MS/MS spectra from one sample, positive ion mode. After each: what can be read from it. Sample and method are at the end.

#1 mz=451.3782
1. {69.0706, 15} C5H9+
2. {81.0698, 23} C6H9+
3. {83.0861, 21} C6H11+
4. {95.0861, 16} C7H11+
5. {249.2550, 21}
6. {391.3545, 17} C26H47O2+
7. {397.3434, 16} C28H45O+
8. {405.3705, 29} C27H49O2+
9. {415.3558, 100} C28H47O2+
10. {433.3694, 24} C28H49O3+
What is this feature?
Composition C28H51O4+; not identified further.

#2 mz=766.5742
1. {120.0891, 5}
2. {184.0722, 100} C5H15NO4P+
3. {385.2696, 5} C18H42O6P+
4. {607.5114, 4} C41H67O3+
5. {625.5123, 10}
6. {639.4471, 6}
7. {698.5253, 10} C43H73NO4P+
8. {699.5255, 5} C40H76O7P+
9. {748.5226, 4}
10. {766.5714, 49} precursor
Identity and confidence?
Level 3: PC O-36:5 | C44H80NO7P | [M+H]+.

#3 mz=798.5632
1. {86.0972, 4} C5H12N+
2. {184.0725, 100} C5H15NO4P+
3. {185.0747, 5}
4. {762.5268, 2}
5. {780.5513, 36} C44H79NO8P+
6. {781.5488, 4}
7. {798.5606, 55} precursor
What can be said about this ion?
Lipid PC 36:4;O (C44H80NO9P, [M+H]+); chains and positions are not fixed.

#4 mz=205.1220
1. {43.0186, 37} C2H3O+
2. {93.0698, 18} C7H9+
3. {107.0848, 21} C8H11+
4. {135.0801, 100} C9H11O+
5. {159.0780, 19}
6. {163.0743, 20} C10H11O2+
7. {175.0746, 38} C11H11O2+
8. {177.1255, 35}
9. {190.0961, 45}
10. {205.1194, 35}
What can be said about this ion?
Composition C13H17O2+; not identified further.

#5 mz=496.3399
1. {69.0699, 3}
2. {83.0847, 4}
3. {86.0961, 8} C5H12N+
4. {104.1070, 72} C5H14NO+
5. {184.0723, 100} C5H15NO4P+
6. {246.1577, 4}
7. {258.1082, 5} C8H21NO6P+
8. {313.2722, 4} C19H37O3+
9. {478.3273, 14} C24H49NO6P+
10. {496.3393, 55} precursor
Annotation?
LPC 16:0, C24H50NO7P, [M+H]+; lysophosphatidylcholine by its class-specific fragments.

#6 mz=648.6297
1. {72.0430, 4}
2. {169.0823, 3}
3. {262.2538, 14} C18H32N+
4. {264.2689, 100} C18H34N+
5. {265.2680, 9}
6. {282.2802, 10} C18H36NO+
7. {290.2798, 3}
8. {630.5717, 2}
9. {630.6184, 25} C42H80NO2+
Identity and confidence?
[M+H]+ of Cer 18:1;O2/24:1, C42H81NO3 (rule-based lipid annotation).

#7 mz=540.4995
1. {60.0812, 6} C3H10N+
2. {85.0283, 33} C4H5O2+
3. {97.1013, 2} C7H13+
4. {207.1726, 2} C14H23O+
5. {225.1841, 2} C14H25O2+
6. {319.2208, 2}
7. {481.4239, 5} C30H57O4+
8. {505.4216, 3}
9. {523.4377, 2}
10. {540.4973, 100} precursor
Which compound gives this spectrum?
acylcarnitine; CAR 26:0; C33H65NO4; [M+H]+.

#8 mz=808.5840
1. {86.0965, 6} C5H12N+
2. {184.0725, 100} C5H15NO4P+
3. {185.0762, 4}
4. {649.5156, 2}
5. {790.5748, 42} C46H81NO7P+
6. {791.5807, 6}
7. {808.5782, 31} precursor
Best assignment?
Fragments are those of a phosphatidylcholine. Mass fits PC 38:5, C46H82NO8P, as [M+H]+. Only the total of carbons and double bonds is known.

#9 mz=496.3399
1. {86.0952, 6} C5H12N+
2. {97.1029, 8}
3. {104.1070, 57} C5H14NO+
4. {184.0719, 100} C5H15NO4P+
5. {258.1091, 7} C8H21NO6P+
6. {279.2265, 6}
7. {367.1690, 7}
8. {478.3291, 8} C24H49NO6P+
9. {479.3287, 7}
10. {496.3400, 39} precursor
Best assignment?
Fragments are those of a lysophosphatidylcholine. Mass fits LPC 16:0, C24H50NO7P, as [M+H]+. Branching and the place of the chain on the backbone are not determined.

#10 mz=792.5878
1. {69.0692, 3}
2. {86.0955, 6} C5H12N+
3. {107.0837, 3}
4. {159.1160, 3}
5. {184.0717, 100} C5H15NO4P+
6. {185.0768, 3}
7. {501.3155, 3}
8. {633.5260, 6} C43H69O3+
9. {651.5281, 3}
10. {792.5838, 65} precursor
Annotation?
Lipid: PC O-38:6 (C46H82NO7P, [M+H]+).

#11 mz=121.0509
1. {52.0185, 5} C3H2N+
2. {67.0293, 16} C3H3N2+
3. {77.0130, 1} C4HN2+
4. {77.0379, 4}
5. {79.0535, 3}
6. {91.0536, 1}
7. {94.0398, 55} C4H4N3+
8. {121.0505, 100} precursor
What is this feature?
Purine, C5H4N4, [M+H]+, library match (level 2). SMILES c1ncc2nc[nH]c2n1.

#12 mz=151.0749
1. {43.0185, 63} C2H3O+
2. {64.9353, 16}
3. {69.0331, 34} C4H5O+
4. {77.9442, 17}
5. {81.9347, 20}
6. {95.0851, 33} C7H11+
7. {105.0690, 62} C8H9+
8. {108.0560, 100}
9. {123.0790, 75} C8H11O+
10. {151.0711, 20}
What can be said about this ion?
Likely formula C9H10O2 ([M+H]+, ion C9H11O2+).
Possible structures for C9H10O2 [M+H]+ (probability): CC1=CC(=O)C(C)=C(C)C1=O, p=0.38; 5-ethyl-3-methylcyclohexa-3,5-diene-1,2-dione, CCC1=CC(=O)C(=O)C(C)=C1, p=0.07; 4-methyl-6-prop-1-en-2-ylpyran-2-one, C=C(C)c1cc(C)cc(=O)o1, p=0.06; something else, p=0.49

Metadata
Organism: Homo sapiens
MS platform: 6545 Q-TOF LC/MS
Data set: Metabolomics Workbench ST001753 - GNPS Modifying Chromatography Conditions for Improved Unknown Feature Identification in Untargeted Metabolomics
Keywords: GNPS
